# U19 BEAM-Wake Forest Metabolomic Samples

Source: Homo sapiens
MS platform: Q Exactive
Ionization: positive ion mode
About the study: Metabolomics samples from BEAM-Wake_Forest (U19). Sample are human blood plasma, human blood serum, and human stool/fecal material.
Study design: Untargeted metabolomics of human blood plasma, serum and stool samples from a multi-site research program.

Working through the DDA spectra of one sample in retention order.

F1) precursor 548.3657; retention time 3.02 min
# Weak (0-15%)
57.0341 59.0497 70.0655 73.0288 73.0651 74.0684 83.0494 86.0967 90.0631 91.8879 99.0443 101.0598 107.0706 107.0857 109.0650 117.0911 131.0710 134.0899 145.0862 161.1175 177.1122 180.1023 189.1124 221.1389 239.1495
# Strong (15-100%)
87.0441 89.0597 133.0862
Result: Likely formula C24H50O12 ([M+NH4]+, ion C24H54NO12+). Confidence 0.95.
Candidates for C24H50O12 [M+NH4]+, with the chance of each: CCOCCOCCOCCOCCOCCOCCOCCOCCOCCOCCOCCO (in silico), p=0.20; CCC(O)COCCOCCOCCOCCOCCOCCOCCOCCOCCOCCO, p=0.03; other, p=0.77
Peaks: 177.1122 C8H17O4+; 145.0862 C7H13O3+; 133.0862 C6H13O3+; 117.0911 C6H13O2+; 101.0598 C5H9O2+; 89.0597 C4H9O2+; 87.0441 C4H7O2+; 73.0651 C4H9O+

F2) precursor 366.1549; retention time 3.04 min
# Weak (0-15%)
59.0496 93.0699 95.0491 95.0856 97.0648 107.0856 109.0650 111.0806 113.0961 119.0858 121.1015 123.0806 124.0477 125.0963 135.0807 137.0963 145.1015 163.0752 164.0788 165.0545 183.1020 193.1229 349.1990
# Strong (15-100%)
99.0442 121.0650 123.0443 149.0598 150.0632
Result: Likely formula C18H20O7 ([M+NH4]+, ion C18H24NO7+). Confidence 0.98.
Peaks: 193.1229 C12H17O2+; 183.1020 C10H15O3+; 165.0545 C9H9O3+; 163.0752 C10H11O2+; 149.0598 C9H9O2+; 145.1015 C11H13+; 137.0963 C9H13O+; 135.0807 C9H11O+; 125.0963 C8H13O+; 123.0806 C8H11O+; 123.0443 C7H7O2+; 121.1015 C9H13+; 121.0650 C8H9O+; 119.0858 C9H11+; 113.0961 C7H13O+; 111.0806 C7H11O+; 109.0650 C7H9O+; 107.0856 C8H11+; 99.0442 C5H7O2+; 97.0648 C6H9O+; 95.0856 C7H11+; 95.0491 C6H7O+; 93.0699 C7H9+; 59.0496 C3H7O+

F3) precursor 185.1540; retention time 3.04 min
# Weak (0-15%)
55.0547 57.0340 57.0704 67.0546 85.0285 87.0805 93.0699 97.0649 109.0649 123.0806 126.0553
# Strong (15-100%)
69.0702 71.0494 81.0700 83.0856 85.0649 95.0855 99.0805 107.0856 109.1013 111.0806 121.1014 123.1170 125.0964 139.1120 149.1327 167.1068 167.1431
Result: Likely formula C11H20O2 ([M+H]+, ion C11H21O2+). Confidence 0.94.
Peaks: 167.1431 C11H19O+; 149.1327 C11H17+; 139.1120 C9H15O+; 125.0964 C8H13O+; 123.1170 C9H15+; 123.0806 C8H11O+; 121.1014 C9H13+; 111.0806 C7H11O+; 109.1013 C8H13+; 107.0856 C8H11+; 99.0805 C6H11O+; 97.0649 C6H9O+; 95.0855 C7H11+; 93.0699 C7H9+; 87.0805 C5H11O+; 85.0649 C5H9O+; 85.0285 C4H5O2+; 83.0856 C6H11+; 81.0700 C6H9+; 71.0494 C4H7O+; 69.0702 C5H9+; 67.0546 C5H7+; 57.0704 C4H9+; 57.0340 C3H5O+; 55.0547 C4H7+

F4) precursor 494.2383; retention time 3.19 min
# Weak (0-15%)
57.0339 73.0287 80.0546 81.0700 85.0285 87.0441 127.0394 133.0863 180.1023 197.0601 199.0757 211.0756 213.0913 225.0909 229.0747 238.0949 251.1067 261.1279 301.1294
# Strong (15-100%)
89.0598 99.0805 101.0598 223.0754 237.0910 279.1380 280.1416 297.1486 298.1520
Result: Likely formula C25H32O9 ([M+NH4]+, ion C25H36NO9+). Confidence 0.96.
Peaks: 297.1486 C19H21O3+; 261.1279 C19H17O+; 251.1067 C17H15O2+; 237.0910 C16H13O2+; 225.0909 C15H13O2+; 223.0754 C15H11O2+; 213.0913 C14H13O2+; 211.0756 C14H11O2+; 199.0757 C13H11O2+; 180.1023 C10H14NO2+; 133.0863 C6H13O3+; 101.0598 C5H9O2+; 99.0805 C6H11O+; 89.0598 C4H9O2+; 87.0441 C4H7O2+; 85.0285 C4H5O2+; 81.0700 C6H9+; 73.0287 C3H5O2+

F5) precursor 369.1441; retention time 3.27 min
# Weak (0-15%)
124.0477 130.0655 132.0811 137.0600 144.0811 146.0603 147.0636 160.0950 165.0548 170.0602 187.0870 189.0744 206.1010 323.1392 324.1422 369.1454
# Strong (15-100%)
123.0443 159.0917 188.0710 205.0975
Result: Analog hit: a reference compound | O=C(CCc1ccccc1)NC(Cc1c[nH]c2ccccc12)C(=O)O | [M+H]+ | delta +31.9898 | +O2. So [M+H]+ of C20H20N2O5. Reads as two more oxygens. The formula is firmer than the structure.
Peaks: 369.1454 precursor; 323.1392 C19H19N2O3+; 205.0975 C11H13N2O2+; 188.0710 C11H10NO2+; 187.0870 C11H11N2O+; 170.0602 C11H8NO+; 165.0548 C9H9O3+; 159.0917 C10H11N2+; 146.0603 C9H8NO+; 144.0811 C10H10N+; 137.0600 C8H9O2+; 132.0811 C9H10N+; 130.0655 C9H8N+; 123.0443 C7H7O2+

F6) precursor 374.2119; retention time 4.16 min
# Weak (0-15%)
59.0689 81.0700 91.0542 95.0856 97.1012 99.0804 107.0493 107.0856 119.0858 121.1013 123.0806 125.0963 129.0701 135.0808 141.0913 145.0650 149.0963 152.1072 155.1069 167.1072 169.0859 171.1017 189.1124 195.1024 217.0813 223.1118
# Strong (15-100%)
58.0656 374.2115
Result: [M+H]+, C25H27NO2, CCC(=C(c1ccc(O)cc1)c1ccc(OCCNC)cc1)c1ccccc1, Endoxifen [level 2].
Peaks: 374.2115 precursor; 223.1118 C16H15O+; 152.1072 C9H14NO+; 145.0650 C10H9O+; 129.0701 C10H9+; 107.0493 C7H7O+; 91.0542 C7H7+; 58.0656 C3H8N+

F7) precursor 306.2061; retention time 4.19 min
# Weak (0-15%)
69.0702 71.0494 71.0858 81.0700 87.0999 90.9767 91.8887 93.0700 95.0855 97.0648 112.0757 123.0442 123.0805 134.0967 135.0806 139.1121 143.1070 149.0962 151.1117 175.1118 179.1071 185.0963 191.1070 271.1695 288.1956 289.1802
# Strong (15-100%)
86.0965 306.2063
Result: The ion is C18H28NO3+. Confidence 1.00.
Peaks: 306.2063 precursor; 288.1956 C18H26NO2+; 271.1695 C18H23O2+; 123.0442 C7H7O2+; 112.0757 C6H10NO+; 86.0965 C5H12N+

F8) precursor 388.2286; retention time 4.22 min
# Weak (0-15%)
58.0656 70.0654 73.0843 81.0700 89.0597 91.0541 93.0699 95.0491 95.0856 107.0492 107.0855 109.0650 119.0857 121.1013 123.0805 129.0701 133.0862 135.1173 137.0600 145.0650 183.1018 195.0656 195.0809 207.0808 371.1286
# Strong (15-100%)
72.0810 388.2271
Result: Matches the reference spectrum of 4-Hydroxytamoxifen. Formula C26H29NO2, ion [M+H]+, structure CCC(=C(c1ccc(O)cc1)c1ccc(OCCN(C)C)cc1)c1ccccc1. Could also be Droloxifene (CCC(=C(c1ccc(OCCN(C)C)cc1)c1cccc(O)c1)c1ccccc1).
Peaks: 388.2271 precursor; 72.0810 C4H10N+; 70.0654 C4H8N+

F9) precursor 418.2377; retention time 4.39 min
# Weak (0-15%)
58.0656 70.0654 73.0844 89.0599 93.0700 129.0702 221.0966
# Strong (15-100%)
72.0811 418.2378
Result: Likely formula C27H31NO3 ([M+H]+, ion C27H32NO3+). Likely class: Stilbenes. Confidence 0.99.
Candidates for C27H31NO3 [M+H]+, with the chance of each: CCC(=C(c1ccc(OCCN(C)C)cc1)c1ccc(O)c(OC)c1)c1ccccc1, p=0.07; CN(C)CCOc1ccc(C(=C(CCCO)c2ccccc2)c2ccc(O)cc2)cc1, p=0.05; other, p=0.88
Peaks: 418.2378 precursor; 72.0811 C4H10N+

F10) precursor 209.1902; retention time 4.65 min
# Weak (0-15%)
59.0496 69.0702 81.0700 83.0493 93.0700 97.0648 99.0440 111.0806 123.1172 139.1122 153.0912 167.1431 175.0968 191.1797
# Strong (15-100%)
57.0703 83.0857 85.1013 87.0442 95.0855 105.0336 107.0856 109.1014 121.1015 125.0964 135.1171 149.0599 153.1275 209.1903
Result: The ion is C14H25O+. Confidence 1.00.
Candidates for C14H26O2 [M+H-H2O]+, with the chance of each: 2,4,7,9-Tetramethyl-5-decyne-4,7-diol, CC(C)CC(C)(O)C#CC(C)(O)CC(C)C, p=0.30; other, p=0.70
Peaks: 209.1903 precursor; 191.1797 C14H23+; 167.1431 C11H19O+; 153.1275 C10H17O+; 139.1122 C9H15O+; 135.1171 C10H15+; 125.0964 C8H13O+; 123.1172 C9H15+; 121.1015 C9H13+; 111.0806 C7H11O+; 109.1014 C8H13+; 107.0856 C8H11+; 97.0648 C6H9O+; 95.0855 C7H11+; 93.0700 C7H9+; 85.1013 C6H13+; 83.0857 C6H11+; 83.0493 C5H7O+; 81.0700 C6H9+; 69.0702 C5H9+; 59.0496 C3H7O+; 57.0703 C4H9+

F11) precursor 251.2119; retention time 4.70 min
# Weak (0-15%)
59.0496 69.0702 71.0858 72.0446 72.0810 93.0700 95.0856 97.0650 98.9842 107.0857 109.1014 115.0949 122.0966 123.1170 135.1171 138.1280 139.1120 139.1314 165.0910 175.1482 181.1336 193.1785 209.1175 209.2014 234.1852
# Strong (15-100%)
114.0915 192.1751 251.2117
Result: Likely formula C15H26N2O ([M+H]+, ion C15H27N2O+). Confidence 0.82.
Peaks: 251.2117 precursor; 234.1852 C15H24NO+; 209.2014 C13H25N2+; 192.1751 C13H22N+; 181.1336 C10H17N2O+; 138.1280 C9H16N+; 135.1171 C10H15+; 122.0966 C8H12N+; 114.0915 C6H12NO+; 95.0856 C7H11+; 72.0810 C4H10N+; 72.0446 C3H6NO+; 69.0702 C5H9+; 59.0496 C3H7O+

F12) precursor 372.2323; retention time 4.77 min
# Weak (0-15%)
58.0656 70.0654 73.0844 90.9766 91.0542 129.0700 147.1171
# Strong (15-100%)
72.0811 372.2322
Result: Putatively tamoxifen (C26H29NO, [M+H]+): CCC(=C(c1ccccc1)c1ccc(OCCN(C)C)cc1)c1ccccc1.
Peaks: 372.2322 precursor; 129.0700 C10H9+; 91.0542 C7H7+; 72.0811 C4H10N+; 70.0654 C4H8N+; 58.0656 C3H8N+ dimethyliminium

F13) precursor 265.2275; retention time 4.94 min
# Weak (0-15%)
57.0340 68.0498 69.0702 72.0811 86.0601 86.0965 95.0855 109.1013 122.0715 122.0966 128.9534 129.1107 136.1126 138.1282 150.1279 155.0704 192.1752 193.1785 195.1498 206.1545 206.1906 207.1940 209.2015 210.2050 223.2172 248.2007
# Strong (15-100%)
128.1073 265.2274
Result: Likely formula C16H28N2O ([M+H]+, ion C16H29N2O+). Confidence 0.74.
Peaks: 265.2274 precursor; 248.2007 C16H26NO+; 223.2172 C14H27N2+; 209.2015 C13H25N2+; 206.1906 C14H24N+; 195.1498 C11H19N2O+; 192.1752 C13H22N+; 138.1282 C9H16N+; 136.1126 C9H14N+; 128.1073 C7H14NO+; 122.0966 C8H12N+; 109.1013 C8H13+; 95.0855 C7H11+; 86.0965 C5H12N+; 86.0601 C4H8NO+; 72.0811 C4H10N+; 69.0702 C5H9+; 57.0340 C3H5O+

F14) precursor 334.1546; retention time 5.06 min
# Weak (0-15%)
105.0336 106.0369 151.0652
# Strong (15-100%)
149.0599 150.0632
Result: No annotation.

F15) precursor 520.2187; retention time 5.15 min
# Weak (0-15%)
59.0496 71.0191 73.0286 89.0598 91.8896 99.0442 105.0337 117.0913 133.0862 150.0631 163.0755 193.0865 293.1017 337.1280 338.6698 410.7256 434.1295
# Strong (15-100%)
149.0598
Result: Likely formula C26H30O10 ([M+NH4]+, ion C26H34NO10+). Confidence 0.96.
Candidates for C26H30O10 [M+NH4]+, with the chance of each: O=C(CCC(=O)OCCOCCOC(=O)c1ccccc1)OCCOCCOC(=O)c1ccccc1 (in silico), p=0.23; other, p=0.77
Peaks: 193.0865 C11H13O3+; 163.0755 C10H11O2+; 149.0598 C9H9O2+; 133.0862 C6H13O3+; 105.0337 C7H5O+; 99.0442 C5H7O2+; 89.0598 C4H9O2+

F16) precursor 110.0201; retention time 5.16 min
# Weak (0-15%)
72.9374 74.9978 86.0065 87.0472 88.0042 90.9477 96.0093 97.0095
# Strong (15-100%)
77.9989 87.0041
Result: No confident match or formula.

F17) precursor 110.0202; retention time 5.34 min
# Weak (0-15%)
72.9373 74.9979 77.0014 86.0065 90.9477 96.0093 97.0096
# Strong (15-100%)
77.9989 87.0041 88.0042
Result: Unassigned.

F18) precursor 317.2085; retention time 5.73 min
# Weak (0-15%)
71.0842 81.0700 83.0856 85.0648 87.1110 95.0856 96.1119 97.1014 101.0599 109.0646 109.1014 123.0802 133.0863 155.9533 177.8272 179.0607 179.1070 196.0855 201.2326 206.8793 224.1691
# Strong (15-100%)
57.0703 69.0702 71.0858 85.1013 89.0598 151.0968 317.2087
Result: The ion is C18H30NaO3+. This ion alone may not settle the call. Confidence 0.97.
Peaks: 317.2087 precursor; 179.1070 C11H15O2+; 123.0802 C8H11O+; 109.1014 C8H13+; 109.0646 C7H9O+; 101.0599 C5H9O2+; 97.1014 C7H13+; 95.0856 C7H11+; 85.1013 C6H13+; 85.0648 C5H9O+; 83.0856 C6H11+; 81.0700 C6H9+; 71.0858 C5H11+; 69.0702 C5H9+; 57.0703 C4H9+

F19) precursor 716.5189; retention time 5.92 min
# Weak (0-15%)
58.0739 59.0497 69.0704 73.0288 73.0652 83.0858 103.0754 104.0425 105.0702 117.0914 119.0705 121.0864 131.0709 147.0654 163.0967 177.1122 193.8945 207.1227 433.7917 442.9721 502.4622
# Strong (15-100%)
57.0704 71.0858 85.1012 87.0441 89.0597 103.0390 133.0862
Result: Likely formula C35H70O13 ([M+NH4]+, ion C35H74NO13+). Confidence 0.92.
Candidates for C35H70O13 [M+NH4]+, with the chance of each: CCCCCCCCCCCCCOCCOCCOCCOCCOCCOCCOCCOCCOCCOCCOCC(=O)O, p=0.49; other, p=0.51
Peaks: 177.1122 C8H17O4+; 147.0654 C6H11O4+; 133.0862 C6H13O3+; 131.0709 C6H11O3+; 117.0914 C6H13O2+; 103.0754 C5H11O2+; 103.0390 C4H7O3+; 89.0597 C4H9O2+; 87.0441 C4H7O2+; 85.1012 C6H13+; 73.0652 C4H9O+; 73.0288 C3H5O2+; 71.0858 C5H11+; 69.0704 C5H9+; 59.0497 C3H7O+; 57.0704 C4H9+

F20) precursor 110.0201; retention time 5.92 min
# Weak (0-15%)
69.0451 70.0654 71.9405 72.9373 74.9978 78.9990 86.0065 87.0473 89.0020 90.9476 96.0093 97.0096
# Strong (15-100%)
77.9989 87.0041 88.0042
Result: Not annotated.

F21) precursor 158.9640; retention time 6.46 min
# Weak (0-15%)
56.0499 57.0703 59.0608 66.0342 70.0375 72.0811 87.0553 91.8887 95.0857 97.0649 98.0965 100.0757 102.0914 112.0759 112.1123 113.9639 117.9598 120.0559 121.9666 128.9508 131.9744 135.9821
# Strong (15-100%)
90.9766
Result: Unassigned.

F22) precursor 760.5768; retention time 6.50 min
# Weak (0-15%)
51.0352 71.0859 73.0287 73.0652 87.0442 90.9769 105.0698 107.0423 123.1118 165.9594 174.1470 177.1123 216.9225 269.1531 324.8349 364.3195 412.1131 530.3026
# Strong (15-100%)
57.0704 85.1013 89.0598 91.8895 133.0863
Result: Likely formula C38H78O13 ([M+NH4]+, ion C38H82NO13+). Confidence 0.93.
Candidates for C38H78O13 [M+NH4]+, with the chance of each: CCCCCCCCCCCCCCOCCOCCOCCOCCOCCOCCOCCOCCOCCOCCOCCOCCO, p=0.52; other, p=0.48
Peaks: 269.1531 C18H21O2+; 177.1123 C8H17O4+; 133.0863 C6H13O3+; 105.0698 C8H9+; 89.0598 C4H9O2+; 87.0442 C4H7O2+; 85.1013 C6H13+; 73.0652 C4H9O+; 73.0287 C3H5O2+; 71.0859 C5H11+; 57.0704 C4H9+

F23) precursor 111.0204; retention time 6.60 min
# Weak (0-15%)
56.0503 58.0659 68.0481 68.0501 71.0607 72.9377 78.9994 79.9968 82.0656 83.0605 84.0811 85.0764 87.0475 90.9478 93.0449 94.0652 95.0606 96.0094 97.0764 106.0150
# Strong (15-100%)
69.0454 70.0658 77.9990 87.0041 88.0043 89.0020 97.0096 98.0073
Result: Unassigned.

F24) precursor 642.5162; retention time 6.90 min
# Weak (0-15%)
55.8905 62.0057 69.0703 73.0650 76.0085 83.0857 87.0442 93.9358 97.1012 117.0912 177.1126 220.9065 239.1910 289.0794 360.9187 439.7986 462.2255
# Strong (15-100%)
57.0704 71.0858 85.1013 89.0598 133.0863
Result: Likely formula C33H68O10 ([M+NH4]+, ion C33H72NO10+). Confidence 0.95.
Candidates for C33H68O10 [M+NH4]+, with the chance of each: CCCCCCCCCCCCCCCOCCOCCOCCOCCOCCOCCOCCOCCOCCO, p=0.30; other, p=0.70
Peaks: 177.1126 C8H17O4+; 133.0863 C6H13O3+; 117.0912 C6H13O2+; 97.1012 C7H13+; 89.0598 C4H9O2+; 87.0442 C4H7O2+; 85.1013 C6H13+; 83.0857 C6H11+; 73.0650 C4H9O+; 71.0858 C5H11+; 69.0703 C5H9+; 57.0704 C4H9+
